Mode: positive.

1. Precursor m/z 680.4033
73.028 (10000) [C3H5O2+] 87.044 (1383) [C4H7O2+] 89.059 (7461) [C4H9O2+] 107.070 (710) [C4H11O3+] 117.054 (1630) [C5H9O3+]
117.091 (351) 131.070 (484) [C6H11O3+] 133.086 (6382) [C6H13O3+] 161.081 (323) 175.097 (304)
177.112 (1302) [C8H17O4+] 205.107 (871) [C9H17O5+]
ID: Ion C29H62NO16+, likely [M+NH4]+ of C29H58O16; structure open. Likely class: Carboxylic acids and derivatives. Confidence 0.91. RT = 8.1 min.
Ranked candidates for C29H58O16 [M+NH4]+: O=COCCOCCOCCOCCOCCOCCOCCOCCOCCOCCOCCOCCOCCOCCO (in silico), p=0.18; O=C(O)CCOCCOCCOCCOCCOCCOCCOCCOCCOCCOCCOCCOCCOCCO, p=0.07; COC(=O)COCCOCCOCCOCCOCCOCCOCCOCCOCCOCCOCCOCCOCCO, p=0.04; other, p=0.71

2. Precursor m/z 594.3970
166.122 (10000) [C10H16NO+] 576.388 (2231) [C33H54NO7+ loss of H2O] 594.399 (1179) [precursor]
ID: Composition C33H56NO8+; not identified further. Confidence 0.94. RT = 8.1 min

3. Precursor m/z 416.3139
160.112 (104) [C11H14N+] 186.127 (526) [C13H16N+] 188.143 (77) [C13H18N+] 192.903 (126) 193.906 (78)
212.142 (77) [C15H18N+] 226.158 (395) [C16H20N+] 234.112 (178) [C13H16NO3+] 293.685 (126) 308.177 (80)
350.226 (79) 380.294 (144) [C26H38NO+ loss of 2 H2O] 398.304 (211) [C26H40NO2+ loss of H2O] 416.316 (10000) [precursor]
ID: Composition C26H42NO3+; not identified further. Confidence 1.00. RT = 8.3 min

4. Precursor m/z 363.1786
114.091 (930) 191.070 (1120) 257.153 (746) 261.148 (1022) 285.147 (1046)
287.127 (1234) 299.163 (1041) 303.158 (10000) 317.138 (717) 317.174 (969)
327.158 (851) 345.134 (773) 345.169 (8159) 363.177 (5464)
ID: Unknown. RT = 8.4 min

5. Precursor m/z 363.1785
114.091 (1532) 191.070 (1307) [C11H11O3+] 259.131 (664) [C16H19O3+] 261.111 (621) [C15H17O4+] 261.148 (1046) [C16H21O3+]
285.148 (911) [C18H21O3+ loss of C2H6O3] 287.127 (1210) [C17H19O4+ loss of C3H8O2] 299.163 (890) [C19H23O3+ loss of CH2O2 + H2O] 303.158 (10000) [C18H23O4+ loss of C2H4O2] 317.138 (652) [C18H21O5+ loss of C2H6O]
317.174 (688) [C19H25O4+ loss of CH2O2] 327.158 (718) [C20H23O4+ loss of 2 H2O] 345.168 (9199) [C20H25O5+ loss of H2O] 363.178 (4856) [precursor]
ID: Ion C20H27O6+, likely [M+H]+ of C20H26O6; structure open. Confidence 0.96. RT = 8.4 min

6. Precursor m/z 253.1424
97.065 (926) [C6H9O+] 151.075 (660) [C9H11O2+] 171.088 (8037) 189.127 (896) [C13H17O+ loss of CH2O2 + H2O] 193.087 (829)
193.122 (2216) [C12H17O2+ loss of C2H4O2] 207.101 (564) [C12H15O3+ loss of C2H6O] 207.138 (7383) [C13H19O2+ loss of CH2O2] 211.132 (589) [C12H19O3+ loss of C2H2O] 217.122 (2683) [C14H17O2+ loss of 2 H2O]
225.091 (540) 225.127 (868) 235.132 (10000) [C14H19O3+ loss of H2O] 253.142 (6196) [precursor]
ID: Ion C14H21O4+, likely [M+H]+ of C14H20O4; structure open. Confidence 0.91. RT = 8.6 min

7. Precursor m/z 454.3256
114.091 (1472) [C6H12NO+] 209.165 (820) [C12H21N2O+] 210.148 (280) [C12H20NO2+] 226.191 (159) 227.175 (501) [C12H23N2O2+]
228.159 (1500) [C12H22NO3+] 245.186 (170) 322.248 (1368) [C18H32N3O2+] 323.232 (1223) [C18H31N2O3+] 340.259 (667) [C18H34N3O3+]
341.243 (3159) [C18H33N2O4+] 436.316 (5156) [C24H42N3O4+ loss of H2O] 454.327 (10000) [precursor]
ID: Ion C24H44N3O5+, likely [M+H]+ of C24H43N3O5; structure open. Confidence 0.89. RT = 8.6 min.
Ranked candidates for C24H43N3O5 [M+H]+: O=C1CCCCCNC(=O)CCCCCOC(=O)CCCCCNC(=O)CCCCCN1 (in silico), p=0.19; other, p=0.81

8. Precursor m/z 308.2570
69.070 (2474) [C5H9+] 102.055 (372) 104.070 (2539) [C4H10NO2+] 116.070 (2617) [C5H10NO2+] 170.117 (2834) [C9H16NO2+]
172.133 (4287) [C9H18NO2+] 184.133 (1995) [C10H18NO2+] 238.180 (3914) [C14H24NO2+ loss of C5H10] 240.195 (10000) [C14H26NO2+ loss of C5H8] 308.258 (6372) [precursor]
ID: Composition C19H34NO2+; not identified further. Confidence 1.00. RT = 8.6 min

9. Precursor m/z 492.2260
89.059 (329) 142.086 (1683) 352.203 (1713) 370.214 (4622) 402.218 (382)
420.229 (616) 438.195 (449) 442.327 (902) 456.206 (2798) 460.337 (1152)
474.216 (10000) [C29H33NO3P+ loss of H2O] 492.227 (3342) [precursor]
ID: Precursor ion composition C29H35NO4P+; no structure assigned. RT = 8.7 min

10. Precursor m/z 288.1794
96.080 (2610) [C6H10N+] 114.091 (10000) [C6H12NO+] 115.075 (537) [C6H11O2+] 129.054 (1305) [C6H9O3+] 129.091 (2166) [C7H13O2+]
143.070 (512) [C7H11O3+] 146.117 (1951) [C7H16NO2+] 161.080 (544) [C7H13O4+] 178.122 (512) [C11H16NO+] 180.138 (544) [C11H18NO+]
206.117 (3174) [C12H16NO2+ loss of C2H10O3] 224.127 (6318) [C12H18NO3+ loss of C2H8O2] 228.159 (2350) [C12H22NO3+ loss of C2H4O2] 256.154 (2766) [C13H22NO4+ loss of CH4O]
ID: Composition C14H26NO5+; not identified further. Likely class: Fatty Acyls. Confidence 1.00. RT = 8.7 min

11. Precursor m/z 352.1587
117.054 (424) [C5H9O3+] 159.065 (10000) [C7H11O4+] 275.111 (1059) [C12H19O7+ loss of C2H7NO2] 317.138 (300) 334.168 (399)
335.149 (393)
ID: Ion C14H26NO9+, likely [M+NH4]+ of C14H22O9; structure open. Confidence 0.98. RT = 8.7 min.
Ranked candidates for C14H22O9 [M+NH4]+: [2-acetyloxy-3-(2,3-diacetyloxypropoxy)propyl] acetate, CC(=O)OCC(COCC(COC(C)=O)OC(C)=O)OC(C)=O, p=0.45; CC(=O)OCC(COC(C)=O)OC(COC(C)=O)COC(C)=O, p=0.13; CC(=O)OCC(COC(C)=O)OCC(COC(C)=O)OC(C)=O, p=0.09; other, p=0.33

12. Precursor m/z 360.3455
294.315 (643) [C20H40N+ loss of CH6O3] 306.314 (465) [C21H40N+ loss of 3 H2O] 324.325 (10000) [C21H42NO+ loss of 2 H2O] 342.336 (5474) [C21H44NO2+ loss of H2O] 360.346 (2340) [precursor]
ID: Ion C21H46NO3+, likely [M+H]+ of C21H45NO3; structure open. Confidence 0.98. RT = 8.9 min

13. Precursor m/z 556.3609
146.096 (53) [C10H12N+] 148.112 (1219) [C10H14N+] 149.115 (87) 150.127 (541) [C10H16N+] 151.131 (64)
166.122 (84) [C10H16NO+] 290.211 (197) [C18H28NO2+] 520.340 (52) [C33H46NO4+ loss of 2 H2O] 538.350 (139) [C33H48NO5+ loss of H2O] 539.352 (51)
556.362 (10000) [precursor]
ID: Level 4: C33H50NO6+. RT = 9.1 min

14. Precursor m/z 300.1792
181.085 (650) [C10H13O3+] 223.131 (2382) [C13H19O3+ loss of C2H7NO2] 225.111 (2441) [C12H17O4+ loss of C3H9NO] 254.123 (625) 265.143 (3512) [C15H21O4+ loss of H2O + NH3]
272.131 (784) 272.171 (612) 282.115 (904) 282.153 (1096) 282.185 (500)
283.153 (10000) [C15H23O5+ loss of NH3]
ID: Ion C15H26NO5+, likely [M+NH4]+ of C15H22O5; structure open. Confidence 0.90. RT = 9.2 min.
Ranked candidates for C15H22O5 [M+NH4]+: 3,4-dimethyl-5-carboxyethyl-2-furanhexanoic acid, Cc1c(CCCCCC(=O)O)oc(CCC(=O)O)c1C, p=0.22; other, p=0.78

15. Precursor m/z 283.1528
107.085 (2288) [C8H11+] 113.059 (3186) [C6H9O2+] 123.080 (2056) [C8H11O+] 125.096 (2250) [C8H13O+] 153.091 (1913) [C9H13O2+]
181.086 (7686) [C10H13O3+] 181.122 (4744) [C11H17O2+] 205.122 (2637) [C13H17O2+ loss of C2H6O3] 207.101 (3782) [C12H15O3+ loss of C3H8O2] 219.137 (1935) [C14H19O2+ loss of CH2O2 + H2O]
223.132 (10000) [C13H19O3+ loss of C2H4O2] 225.111 (6533) [C12H17O4+ loss of C3H6O] 247.132 (2491) [C15H19O3+ loss of 2 H2O] 265.141 (6060)
ID: Composition C15H23O5+; not identified further. Confidence 1.00. RT = 9.2 min

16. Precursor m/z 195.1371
89.059 (933) 107.085 (611) [C8H11+ loss of C4H8O2] 111.080 (695) [C7H11O+ loss of C5H8O] 119.085 (613) [C9H11+ loss of C3H8O2] 121.101 (3271) [C9H13+ loss of C3H6O2]
135.080 (793) [C9H11O+ loss of C3H8O] 135.116 (1733) [C10H15+ loss of C2H4O2] 137.096 (7124) [C9H13O+ loss of C3H6O] 149.096 (729) [C10H13O+ loss of C2H6O] 149.132 (1304) [C11H17+ loss of CH2O2]
163.039 (980) 177.091 (748) 177.127 (3638) [C12H17O+ loss of H2O] 195.136 (10000) [precursor]
ID: Composition C12H19O2+; not identified further. Confidence 1.00. RT = 9.4 min

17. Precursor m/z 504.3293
110.096 (5498) [C7H12N+] 430.331 (984) [C27H44NO3+ loss of C2H2O3] 468.314 (170) 476.337 (334) [C28H46NO5+ loss of CO] 486.321 (4097) [C29H44NO5+ loss of H2O]
504.332 (10000) [precursor]
ID: Composition C29H46NO6+; not identified further. Confidence 0.99. RT = 9.4 min

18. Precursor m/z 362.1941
91.054 (1252) [C7H7+] 114.091 (1198) [C6H12NO+] 131.085 (1094) [C10H11+] 141.069 (902) [C11H9+] 178.086 (1310) [C10H12NO2+]
206.117 (1094) [C12H16NO2+] 208.096 (1499) [C11H14NO3+] 223.147 (2344) [C17H19+] 233.132 (1249) [C18H17+] 251.142 (10000) [C18H19O+]
268.169 (3625) [C18H22NO+ loss of C2H6O4] 286.179 (1328) [C18H24NO2+ loss of C2H4O3] 326.175 (1035) [C20H24NO3+ loss of 2 H2O] 344.185 (3376) [C20H26NO4+ loss of H2O]
ID: Ion C20H28NO5+, likely [M+H]+ of C20H27NO5; structure open. Confidence 0.88. RT = 9.5 min

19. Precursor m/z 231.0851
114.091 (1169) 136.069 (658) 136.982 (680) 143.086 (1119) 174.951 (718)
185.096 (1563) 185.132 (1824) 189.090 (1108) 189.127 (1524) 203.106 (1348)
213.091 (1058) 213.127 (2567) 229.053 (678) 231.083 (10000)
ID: No annotation. RT = 9.6 min

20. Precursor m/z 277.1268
129.018 (403) [C5H5O4+] 133.049 (828) [C5H9O4+] 157.049 (10000) [C7H9O4+] 259.132 (352)
ID: C12H20O7, seen as [M+H]+. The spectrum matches Triethyl citrate, CCOC(=O)CC(O)(CC(=O)OCC)C(=O)OCC (MSI level 2). Belongs to Organic acids and derivatives > Carboxylic acids and derivatives. RT = 10.0 min

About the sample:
Source given for the study: environmental samples
Instrument: LTQ Orbitrap Elite
Sample: extract: solid phase extraction, PPL 200 mg; material: bulk seawater dissolved organic matter
Title: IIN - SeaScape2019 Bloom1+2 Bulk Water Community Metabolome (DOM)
